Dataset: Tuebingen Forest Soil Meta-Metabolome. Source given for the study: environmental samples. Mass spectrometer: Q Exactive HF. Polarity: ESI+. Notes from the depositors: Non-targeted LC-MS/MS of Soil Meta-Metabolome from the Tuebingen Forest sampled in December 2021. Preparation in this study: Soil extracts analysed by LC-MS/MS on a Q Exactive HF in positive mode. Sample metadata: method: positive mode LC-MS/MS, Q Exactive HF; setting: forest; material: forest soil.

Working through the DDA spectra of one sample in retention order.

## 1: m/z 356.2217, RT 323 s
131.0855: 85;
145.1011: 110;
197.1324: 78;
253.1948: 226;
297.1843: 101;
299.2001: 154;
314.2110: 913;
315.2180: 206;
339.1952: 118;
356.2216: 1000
Composition C22H30NO3+; not identified further.
Peak formulas, by exact mass: m/z 356.2216 C22H30NO3+ precursor | m/z 339.1952 C22H27O3+ loss of NH3 | m/z 314.2110 C20H28NO2+ loss of C2H2O | m/z 299.2001 C20H27O2+ loss of C2H3NO | m/z 297.1843 C20H25O2+ loss of C2H5NO | m/z 253.1948 C19H25+ loss of C3H5NO3 | m/z 197.1324 C15H17+ loss of C7H13NO3

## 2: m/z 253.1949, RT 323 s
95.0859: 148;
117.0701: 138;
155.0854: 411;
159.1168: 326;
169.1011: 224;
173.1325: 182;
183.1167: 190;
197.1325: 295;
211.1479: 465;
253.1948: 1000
Composition C19H25+; not identified further. Possibly an in-source product of 1.
Peak formulas, by exact mass: m/z 253.1948 C19H25+ precursor | m/z 211.1479 C16H19+ loss of C3H6 | m/z 197.1325 C15H17+ loss of C4H8 | m/z 183.1167 C14H15+ loss of C5H10 | m/z 169.1011 C13H13+ loss of C6H12 | m/z 155.0854 C12H11+ loss of C7H14 | m/z 117.0701 C9H9+ loss of C10H16 | m/z 95.0859 C7H11+ loss of C12H14

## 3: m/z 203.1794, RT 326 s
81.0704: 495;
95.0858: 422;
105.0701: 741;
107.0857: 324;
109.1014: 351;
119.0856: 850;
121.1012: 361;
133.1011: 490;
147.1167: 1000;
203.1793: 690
Composition C15H23+; not identified further.
Peak formulas, by exact mass: m/z 203.1793 C15H23+ precursor | m/z 119.0856 C9H11+ loss of C6H12 | m/z 109.1014 C8H13+ loss of C7H10 | m/z 107.0857 C8H11+ loss of C7H12 | m/z 105.0701 C8H9+ loss of C7H14 | m/z 95.0858 C7H11+ loss of C8H12 | m/z 81.0704 C6H9+ loss of C9H14

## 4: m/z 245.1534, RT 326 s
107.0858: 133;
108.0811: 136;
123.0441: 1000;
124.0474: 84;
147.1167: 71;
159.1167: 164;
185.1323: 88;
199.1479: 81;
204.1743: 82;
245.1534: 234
Composition C16H21O2+; not identified further.
Peak formulas, by exact mass: m/z 245.1534 C16H21O2+ precursor | m/z 199.1479 C15H19+ loss of CH2O2 | m/z 123.0441 C7H7O2+ loss of C9H14 | m/z 107.0858 C8H11+ loss of C8H10O2

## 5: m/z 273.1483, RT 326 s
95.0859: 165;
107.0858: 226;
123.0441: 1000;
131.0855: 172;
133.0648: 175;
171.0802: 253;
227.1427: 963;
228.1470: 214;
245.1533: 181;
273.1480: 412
Composition C17H21O3+; not identified further.
Peak formulas, by exact mass: m/z 273.1480 C17H21O3+ precursor | m/z 245.1533 C16H21O2+ loss of CO | m/z 227.1427 C16H19O+ loss of CH2O2 | m/z 171.0802 C12H11O+ loss of C5H10O2 | m/z 133.0648 C9H9O+ loss of C8H12O2 | m/z 123.0441 C7H7O2+ loss of C10H14O | m/z 107.0858 C8H11+ loss of C9H10O3 | m/z 95.0859 C7H11+ loss of C10H10O3

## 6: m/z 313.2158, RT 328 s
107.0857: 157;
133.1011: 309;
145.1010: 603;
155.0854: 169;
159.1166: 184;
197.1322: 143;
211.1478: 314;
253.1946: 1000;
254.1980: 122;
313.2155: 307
Composition C21H29O2+; not identified further.
Peak formulas, by exact mass: m/z 313.2155 C21H29O2+ precursor | m/z 253.1946 C19H25+ loss of C2H4O2 | m/z 211.1478 C16H19+ loss of C5H10O2 | m/z 197.1322 C15H17+ loss of C6H12O2 | m/z 155.0854 C12H11+ loss of C9H18O2 | m/z 107.0857 C8H11+

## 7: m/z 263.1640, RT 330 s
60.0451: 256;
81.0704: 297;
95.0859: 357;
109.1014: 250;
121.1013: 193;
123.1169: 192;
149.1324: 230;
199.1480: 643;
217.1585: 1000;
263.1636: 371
Composition C16H23O3+; not identified further.
Peak formulas, by exact mass: m/z 263.1636 C16H23O3+ precursor | m/z 217.1585 C15H21O+ loss of CH2O2 | m/z 199.1480 C15H19+ loss of CH2O2 + H2O | m/z 109.1014 C8H13+ loss of C8H10O3 | m/z 95.0859 C7H11+ loss of C9H12O3 | m/z 81.0704 C6H9+ loss of C10H14O3

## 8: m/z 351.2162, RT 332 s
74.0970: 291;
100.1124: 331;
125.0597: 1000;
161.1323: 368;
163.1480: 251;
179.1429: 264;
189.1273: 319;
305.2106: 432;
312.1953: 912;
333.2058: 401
C20H31O5+; most likely C20H30O5 as [M+H]+. No structure assigned.
Peak formulas, by exact mass: m/z 333.2058 C20H29O4+ loss of H2O | m/z 305.2106 C19H29O3+ loss of CH2O2 | m/z 189.1273 C13H17O+ loss of C7H14O4 | m/z 179.1429 C12H19O+ loss of C8H12O4 | m/z 163.1480 C12H19+ loss of C8H12O5 | m/z 125.0597 C7H9O2+

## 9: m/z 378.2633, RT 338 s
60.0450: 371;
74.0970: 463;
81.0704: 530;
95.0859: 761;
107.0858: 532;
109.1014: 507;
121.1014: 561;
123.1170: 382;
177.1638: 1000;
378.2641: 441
Composition C22H36NO4+; not identified further.
Peak formulas, by exact mass: m/z 378.2641 C22H36NO4+ precursor | m/z 177.1638 C13H21+ | m/z 109.1014 C8H13+ | m/z 107.0858 C8H11+ | m/z 95.0859 C7H11+ | m/z 81.0704 C6H9+ | m/z 74.0970 C4H12N+ | m/z 60.0450 C2H6NO+

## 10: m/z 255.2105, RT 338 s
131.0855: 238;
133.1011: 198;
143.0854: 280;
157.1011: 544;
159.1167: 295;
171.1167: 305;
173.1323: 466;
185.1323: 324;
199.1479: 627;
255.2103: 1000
Composition C19H27+; not identified further.
Peak formulas, by exact mass: m/z 255.2103 C19H27+ precursor | m/z 199.1479 C15H19+ loss of C4H8 | m/z 143.0854 C11H11+ loss of C8H16

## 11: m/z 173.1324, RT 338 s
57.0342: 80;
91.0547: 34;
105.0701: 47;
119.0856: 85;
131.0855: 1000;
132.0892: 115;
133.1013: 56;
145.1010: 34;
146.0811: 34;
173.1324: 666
Composition C13H17+; not identified further.
Peak formulas, by exact mass: m/z 119.0856 C9H11+ loss of C4H6 | m/z 105.0701 C8H9+ loss of C5H8

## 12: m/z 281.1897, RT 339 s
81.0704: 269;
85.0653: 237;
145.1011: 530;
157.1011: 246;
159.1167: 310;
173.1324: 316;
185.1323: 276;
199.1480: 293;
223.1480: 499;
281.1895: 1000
Composition C20H25O+; not identified further.
Peak formulas, by exact mass: m/z 281.1895 C20H25O+ precursor | m/z 223.1480 C17H19+ loss of C3H6O | m/z 199.1480 C15H19+ loss of C5H6O | m/z 85.0653 C5H9O+ loss of C15H16 | m/z 81.0704 C6H9+

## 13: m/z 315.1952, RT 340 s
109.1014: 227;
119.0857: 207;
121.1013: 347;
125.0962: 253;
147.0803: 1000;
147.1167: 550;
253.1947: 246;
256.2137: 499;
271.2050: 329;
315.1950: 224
Composition C20H27O3+; not identified further.
Peak formulas, by exact mass: m/z 315.1950 C20H27O3+ precursor | m/z 271.2050 C19H27O+ loss of CO2 | m/z 253.1947 C19H25+ loss of CH2O3 | m/z 147.0803 C10H11O+ loss of C10H16O2 | m/z 125.0962 C8H13O+ loss of C12H14O2 | m/z 119.0857 C9H11+ loss of C11H16O3 | m/z 109.1014 C8H13+

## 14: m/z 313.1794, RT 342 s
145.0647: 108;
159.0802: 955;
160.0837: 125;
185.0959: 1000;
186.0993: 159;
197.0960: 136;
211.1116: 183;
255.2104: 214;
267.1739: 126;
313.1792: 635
Composition C20H25O3+; not identified further. Likely class: Prenol lipids.
Peak formulas, by exact mass: m/z 313.1792 C20H25O3+ precursor | m/z 267.1739 C19H23O+ loss of CH2O2 | m/z 211.1116 C15H15O+ loss of C5H10O2 | m/z 197.0960 C14H13O+ loss of C6H12O2 | m/z 185.0959 C13H13O+ loss of C7H12O2 | m/z 159.0802 C11H11O+ loss of C9H14O2 | m/z 145.0647 C10H9O+ loss of C10H16O2

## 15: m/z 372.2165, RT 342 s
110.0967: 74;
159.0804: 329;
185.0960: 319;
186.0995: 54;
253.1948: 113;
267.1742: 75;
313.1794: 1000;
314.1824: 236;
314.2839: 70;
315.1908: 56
Composition C22H30NO4+; not identified further.
Peak formulas, by exact mass: m/z 313.1794 C20H25O3+ loss of C2H5NO | m/z 267.1742 C19H23O+ loss of C3H7NO3 | m/z 253.1948 C19H25+ loss of C3H5NO4 | m/z 185.0960 C13H13O+ loss of C9H17NO3 | m/z 159.0804 C11H11O+

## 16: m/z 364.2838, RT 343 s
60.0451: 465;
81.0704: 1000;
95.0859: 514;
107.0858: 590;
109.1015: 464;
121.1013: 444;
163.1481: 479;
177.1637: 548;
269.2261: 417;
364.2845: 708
Composition C22H38NO3+; not identified further.
Peak formulas, by exact mass: m/z 364.2845 C22H38NO3+ precursor | m/z 269.2261 C20H29+ loss of C2H9NO3 | m/z 177.1637 C13H21+ loss of C9H17NO3 | m/z 163.1481 C12H19+ | m/z 109.1015 C8H13+ | m/z 107.0858 C8H11+ | m/z 95.0859 C7H11+ | m/z 81.0704 C6H9+ | m/z 60.0451 C2H6NO+

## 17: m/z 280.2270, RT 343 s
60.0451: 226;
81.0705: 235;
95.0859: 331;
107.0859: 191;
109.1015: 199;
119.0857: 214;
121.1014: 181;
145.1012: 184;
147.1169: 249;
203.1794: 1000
C17H30NO2+; most likely C17H29NO2 as [M+H]+. No structure assigned.
Peak formulas, by exact mass: m/z 203.1794 C15H23+ loss of C2H7NO2 | m/z 119.0857 C9H11+ loss of C8H19NO2 | m/z 109.1015 C8H13+ loss of C9H17NO2 | m/z 107.0859 C8H11+ loss of C9H19NO2 | m/z 95.0859 C7H11+ loss of C10H19NO2 | m/z 81.0705 C6H9+ loss of C11H21NO2 | m/z 60.0451 C2H6NO+

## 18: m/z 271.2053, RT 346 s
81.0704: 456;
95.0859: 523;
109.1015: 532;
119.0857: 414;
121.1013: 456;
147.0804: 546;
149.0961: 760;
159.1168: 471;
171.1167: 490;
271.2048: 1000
Composition C19H27O+; not identified further.
Peak formulas, by exact mass: m/z 271.2048 C19H27O+ precursor | m/z 149.0961 C10H13O+ loss of C9H14 | m/z 147.0804 C10H11O+ loss of C9H16 | m/z 119.0857 C9H11+ loss of C10H16O | m/z 109.1015 C8H13+ loss of C11H14O | m/z 95.0859 C7H11+ loss of C12H16O | m/z 81.0704 C6H9+ loss of C13H18O

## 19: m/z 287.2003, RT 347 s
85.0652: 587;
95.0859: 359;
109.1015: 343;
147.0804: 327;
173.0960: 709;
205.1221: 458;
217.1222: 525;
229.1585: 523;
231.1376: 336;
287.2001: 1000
Composition C19H27O2+; not identified further.
Peak formulas, by exact mass: m/z 287.2001 C19H27O2+ precursor | m/z 231.1376 C15H19O2+ loss of C4H8 | m/z 229.1585 C16H21O+ loss of C3H6O | m/z 217.1222 C14H17O2+ loss of C5H10 | m/z 205.1221 C13H17O2+ loss of C6H10 | m/z 173.0960 C12H13O+ loss of C7H14O | m/z 147.0804 C10H11O+ loss of C9H16O | m/z 109.1015 C8H13+ loss of C11H14O2 | m/z 95.0859 C7H11+ loss of C12H16O2 | m/z 85.0652 C5H9O+

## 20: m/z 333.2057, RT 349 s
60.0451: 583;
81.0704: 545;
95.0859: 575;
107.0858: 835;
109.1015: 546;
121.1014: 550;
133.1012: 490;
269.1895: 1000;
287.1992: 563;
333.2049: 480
Composition C20H29O4+; not identified further.
Peak formulas, by exact mass: m/z 333.2049 C20H29O4+ precursor | m/z 269.1895 C19H25O+ loss of CH2O2 + H2O | m/z 109.1015 C8H13+ | m/z 107.0858 C8H11+ | m/z 95.0859 C7H11+ | m/z 81.0704 C6H9+

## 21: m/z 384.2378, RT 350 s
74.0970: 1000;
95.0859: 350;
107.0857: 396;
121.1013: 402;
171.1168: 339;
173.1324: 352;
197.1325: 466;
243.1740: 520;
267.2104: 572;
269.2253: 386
Composition C20H34NO6+; not identified further.
Peak formulas, by exact mass: m/z 243.1740 C17H23O+ loss of C3H11NO5 | m/z 197.1325 C15H17+ loss of C5H17NO6 | m/z 107.0857 C8H11+ | m/z 95.0859 C7H11+

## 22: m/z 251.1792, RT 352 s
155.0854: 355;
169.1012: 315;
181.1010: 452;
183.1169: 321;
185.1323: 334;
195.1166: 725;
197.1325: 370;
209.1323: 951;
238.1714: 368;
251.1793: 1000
Composition C19H23+; not identified further.
Peak formulas, by exact mass: m/z 251.1793 C19H23+ precursor | m/z 238.1714 C18H22+• | m/z 209.1323 C16H17+ loss of C3H6 | m/z 197.1325 C15H17+ loss of C4H6 | m/z 195.1166 C15H15+ loss of C4H8 | m/z 183.1169 C14H15+ loss of C5H8 | m/z 181.1010 C14H13+ loss of C5H10 | m/z 169.1012 C13H13+ loss of C6H10 | m/z 155.0854 C12H11+ loss of C7H12

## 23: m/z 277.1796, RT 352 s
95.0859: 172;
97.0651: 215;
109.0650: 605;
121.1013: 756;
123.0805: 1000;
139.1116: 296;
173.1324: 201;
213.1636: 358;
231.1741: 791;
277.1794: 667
Composition C17H25O3+; not identified further.
Peak formulas, by exact mass: m/z 277.1794 C17H25O3+ precursor | m/z 231.1741 C16H23O+ loss of CH2O2 | m/z 213.1636 C16H21+ loss of CH2O2 + H2O | m/z 139.1116 C9H15O+ loss of C8H10O2 | m/z 123.0805 C8H11O+ loss of C9H14O2 | m/z 109.0650 C7H9O+ loss of C10H16O2 | m/z 97.0651 C6H9O+ loss of C11H16O2 | m/z 95.0859 C7H11+ loss of C10H14O3

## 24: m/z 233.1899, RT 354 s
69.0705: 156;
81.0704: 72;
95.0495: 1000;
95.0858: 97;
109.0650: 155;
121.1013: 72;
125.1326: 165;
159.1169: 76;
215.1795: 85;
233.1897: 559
Composition C16H25O+; not identified further.
Peak formulas, by exact mass: m/z 233.1897 C16H25O+ precursor | m/z 215.1795 C16H23+ loss of H2O | m/z 125.1326 C9H17+ loss of C7H8O | m/z 109.0650 C7H9O+ loss of C9H16 | m/z 95.0858 C7H11+ loss of C9H14O | m/z 95.0495 C6H7O+ loss of C10H18 | m/z 81.0704 C6H9+ loss of C10H16O | m/z 69.0705 C5H9+ loss of C11H16O

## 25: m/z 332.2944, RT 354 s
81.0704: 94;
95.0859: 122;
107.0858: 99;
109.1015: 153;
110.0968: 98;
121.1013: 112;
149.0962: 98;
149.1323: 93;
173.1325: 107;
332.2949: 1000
Formula C22H37NO ([M+H]+), rings plus double bonds: 5. No structure assigned.
Peak formulas, by exact mass: m/z 332.2949 C22H38NO+ precursor | m/z 149.0962 C10H13O+ loss of C12H25N | m/z 110.0968 C7H12N+ | m/z 109.1015 C8H13+ | m/z 107.0858 C8H11+ | m/z 95.0859 C7H11+ | m/z 81.0704 C6H9+

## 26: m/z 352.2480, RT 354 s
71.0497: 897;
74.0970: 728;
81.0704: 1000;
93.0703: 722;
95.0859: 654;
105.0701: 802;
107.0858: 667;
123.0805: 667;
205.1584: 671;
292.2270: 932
Composition C20H34NO4+; not identified further.
Peak formulas, by exact mass: m/z 292.2270 C18H30NO2+ loss of C2H4O2 | m/z 205.1584 C14H21O+ loss of C6H13NO3 | m/z 123.0805 C8H11O+ | m/z 107.0858 C8H11+ | m/z 105.0701 C8H9+ | m/z 95.0859 C7H11+ | m/z 93.0703 C7H9+ | m/z 81.0704 C6H9+ | m/z 74.0970 C4H12N+ | m/z 71.0497 C4H7O+

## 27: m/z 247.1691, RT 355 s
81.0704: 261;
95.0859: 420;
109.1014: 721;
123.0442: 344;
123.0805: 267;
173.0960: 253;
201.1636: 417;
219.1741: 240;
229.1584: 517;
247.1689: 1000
Composition C16H23O2+; not identified further. Possibly formed in the source.
Peak formulas, by exact mass: m/z 247.1689 C16H23O2+ precursor | m/z 229.1584 C16H21O+ loss of H2O | m/z 219.1741 C15H23O+ loss of CO | m/z 201.1636 C15H21+ loss of CH2O2 | m/z 173.0960 C12H13O+ loss of C4H10O | m/z 123.0805 C8H11O+ loss of C8H12O | m/z 123.0442 C7H7O2+ loss of C9H16 | m/z 109.1014 C8H13+ loss of C8H10O2 | m/z 95.0859 C7H11+ loss of C9H12O2 | m/z 81.0704 C6H9+ loss of C10H14O2

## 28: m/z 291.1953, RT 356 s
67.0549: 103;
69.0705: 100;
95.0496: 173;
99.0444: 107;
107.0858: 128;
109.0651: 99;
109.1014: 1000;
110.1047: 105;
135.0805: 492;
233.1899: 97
Composition C18H27O3+; not identified further.
Peak formulas, by exact mass: m/z 233.1899 C16H25O+ loss of C2H2O2 | m/z 135.0805 C9H11O+ loss of C9H16O2 | m/z 109.1014 C8H13+ loss of C10H14O3 | m/z 109.0651 C7H9O+ loss of C11H18O2 | m/z 107.0858 C8H11+ loss of C10H16O3 | m/z 99.0444 C5H7O2+ loss of C13H20O | m/z 95.0496 C6H7O+ loss of C12H20O2 | m/z 69.0705 C5H9+ | m/z 67.0549 C5H7+

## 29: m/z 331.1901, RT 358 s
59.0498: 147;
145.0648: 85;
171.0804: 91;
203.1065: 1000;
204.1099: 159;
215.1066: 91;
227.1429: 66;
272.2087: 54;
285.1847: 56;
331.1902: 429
Composition C20H27O4+; not identified further. Likely class: Prenol lipids.
Peak formulas, by exact mass: m/z 331.1902 C20H27O4+ precursor | m/z 285.1847 C19H25O2+ loss of CH2O2 | m/z 227.1429 C16H19O+ loss of C4H8O3 | m/z 215.1066 C14H15O2+ loss of C6H12O2 | m/z 203.1065 C13H15O2+ loss of C7H12O2 | m/z 171.0804 C12H11O+ loss of C8H16O3 | m/z 145.0648 C10H9O+ loss of C10H18O3 | m/z 59.0498 C3H7O+

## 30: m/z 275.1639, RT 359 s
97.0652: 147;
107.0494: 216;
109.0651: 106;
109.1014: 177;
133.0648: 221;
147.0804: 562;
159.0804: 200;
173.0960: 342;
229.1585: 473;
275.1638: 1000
C17H23O3+; most likely C17H22O3 as [M+H]+. No structure assigned. Likely class: Prenol lipids.
Peak formulas, by exact mass: m/z 275.1638 C17H23O3+ precursor | m/z 229.1585 C16H21O+ loss of CH2O2 | m/z 173.0960 C12H13O+ loss of C5H10O2 | m/z 159.0804 C11H11O+ loss of C6H12O2 | m/z 147.0804 C10H11O+ loss of C7H12O2 | m/z 133.0648 C9H9O+ loss of C8H14O2 | m/z 109.1014 C8H13+ loss of C9H10O3 | m/z 109.0651 C7H9O+ loss of C10H14O2 | m/z 107.0494 C7H7O+ loss of C10H16O2 | m/z 97.0652 C6H9O+ loss of C11H14O2
Ranked candidates for C17H22O3 [M+H]+: Podocarpic acid, CC1(C(=O)O)CCCC2(C)c3cc(O)ccc3CCC12 (55%) | 13-Hydroxy-8,11,13-podocarpatrien-18-oic acid, CC1(C(=O)O)CCCC2(C)c3ccc(O)cc3CCC12 (9%) | CC12CCC(=O)C=C1CCC1C2=CCCC1(C)C(=O)O (7%) | something else (29%)

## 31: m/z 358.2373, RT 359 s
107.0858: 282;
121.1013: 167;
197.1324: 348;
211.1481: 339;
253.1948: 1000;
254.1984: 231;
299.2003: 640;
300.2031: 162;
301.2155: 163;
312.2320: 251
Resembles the [M+CH3CN+H]+ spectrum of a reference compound (C=CC1(C)C=C2C(O)CC3C(C)(C(=O)O)CCCC3(C)C2CC1, m/z 360.2533); the precursor differs by -H2. That gives C20H28O3 ([M+CH3CN+H]+). The link is tentative.
Peak formulas, by exact mass: m/z 312.2320 C21H30NO+ loss of CH2O2 | m/z 299.2003 C20H27O2+ loss of C2H5NO | m/z 253.1948 C19H25+ loss of C3H7NO3 | m/z 211.1481 C16H19+ loss of C6H13NO3 | m/z 197.1324 C15H17+ loss of C7H15NO3 | m/z 107.0858 C8H11+

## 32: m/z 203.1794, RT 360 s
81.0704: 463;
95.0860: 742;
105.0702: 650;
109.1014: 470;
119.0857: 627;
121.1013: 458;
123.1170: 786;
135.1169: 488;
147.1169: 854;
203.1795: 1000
Composition C15H23+; not identified further.
Peak formulas, by exact mass: m/z 203.1795 C15H23+ precursor | m/z 119.0857 C9H11+ loss of C6H12 | m/z 109.1014 C8H13+ loss of C7H10 | m/z 105.0702 C8H9+ loss of C7H14 | m/z 95.0860 C7H11+ loss of C8H12 | m/z 81.0704 C6H9+ loss of C9H14

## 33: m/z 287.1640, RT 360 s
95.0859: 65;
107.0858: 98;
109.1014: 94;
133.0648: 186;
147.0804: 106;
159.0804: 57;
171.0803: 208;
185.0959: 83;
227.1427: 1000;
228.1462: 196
Composition C18H23O3+; not identified further.
Peak formulas, by exact mass: m/z 227.1427 C16H19O+ loss of C2H4O2 | m/z 185.0959 C13H13O+ loss of C5H10O2 | m/z 171.0803 C12H11O+ loss of C6H12O2 | m/z 159.0804 C11H11O+ loss of C7H12O2 | m/z 147.0804 C10H11O+ loss of C8H12O2 | m/z 133.0648 C9H9O+ loss of C9H14O2 | m/z 109.1014 C8H13+ loss of C10H10O3 | m/z 107.0858 C8H11+ loss of C10H12O3 | m/z 95.0859 C7H11+ loss of C11H12O3

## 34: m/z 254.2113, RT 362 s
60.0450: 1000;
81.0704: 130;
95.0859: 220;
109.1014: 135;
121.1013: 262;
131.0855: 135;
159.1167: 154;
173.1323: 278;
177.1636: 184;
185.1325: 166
Composition C15H28NO2+; not identified further.
Peak formulas, by exact mass: m/z 177.1636 C13H21+ loss of C2H7NO2 | m/z 109.1014 C8H13+ loss of C7H15NO2 | m/z 95.0859 C7H11+ loss of C8H17NO2 | m/z 81.0704 C6H9+ loss of C9H19NO2 | m/z 60.0450 C2H6NO+ loss of C13H22O

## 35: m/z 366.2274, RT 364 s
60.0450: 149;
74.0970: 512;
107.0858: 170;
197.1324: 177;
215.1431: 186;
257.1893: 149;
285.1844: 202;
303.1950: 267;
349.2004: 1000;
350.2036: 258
Composition C20H32NO5+; not identified further.
Peak formulas, by exact mass: m/z 349.2004 C20H29O5+ loss of NH3 | m/z 303.1950 C19H27O3+ loss of CH5NO2 | m/z 285.1844 C19H25O2+ loss of CH7NO3 | m/z 257.1893 C18H25O+ loss of C2H7NO4 | m/z 215.1431 C15H19O+ loss of C5H13NO4 | m/z 197.1324 C15H17+ loss of C5H15NO5 | m/z 107.0858 C8H11+

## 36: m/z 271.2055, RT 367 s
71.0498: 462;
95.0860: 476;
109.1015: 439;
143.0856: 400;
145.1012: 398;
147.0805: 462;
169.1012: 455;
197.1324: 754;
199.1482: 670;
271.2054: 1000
Composition C19H27O+; not identified further.
Peak formulas, by exact mass: m/z 271.2054 C19H27O+ precursor | m/z 199.1482 C15H19+ loss of C4H8O | m/z 197.1324 C15H17+ loss of C4H10O | m/z 169.1012 C13H13+ loss of C6H14O | m/z 147.0805 C10H11O+ loss of C9H16 | m/z 143.0856 C11H11+ loss of C8H16O | m/z 109.1015 C8H13+ loss of C11H14O | m/z 95.0860 C7H11+ loss of C12H16O | m/z 71.0498 C4H7O+

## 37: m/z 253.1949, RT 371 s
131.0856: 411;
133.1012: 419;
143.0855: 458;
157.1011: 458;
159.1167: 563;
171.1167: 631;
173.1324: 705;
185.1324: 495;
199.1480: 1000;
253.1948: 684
Composition C19H25+; not identified further.
Peak formulas, by exact mass: m/z 253.1948 C19H25+ precursor | m/z 199.1480 C15H19+ loss of C4H6 | m/z 143.0855 C11H11+ loss of C8H14

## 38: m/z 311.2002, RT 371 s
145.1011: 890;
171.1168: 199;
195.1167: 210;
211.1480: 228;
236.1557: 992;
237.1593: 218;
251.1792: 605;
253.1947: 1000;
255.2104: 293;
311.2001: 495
Composition C21H27O2+; not identified further.
Peak formulas, by exact mass: m/z 311.2001 C21H27O2+ precursor | m/z 255.2104 C19H27+ loss of C2O2 | m/z 253.1947 C19H25+ loss of C2H2O2 | m/z 251.1792 C19H23+ loss of C2H4O2 | m/z 236.1557 C18H20+• | m/z 211.1480 C16H19+ loss of C5H8O2 | m/z 195.1167 C15H15+ loss of C6H12O2
Ranked candidates: Methyl 7,15-dihydroxydehydroabietate, COC(=O)C1(C)CCCC2(C)c3ccc(C(C)(C)O)cc3C(O)CC12 as [M+H-2H2O]+ (13%) | COC(=O)C1(C)CCCC2(C)C1=CC(O)c1cc(C(C)C)ccc12 as [M+H-H2O]+ (13%) | something else (74%)
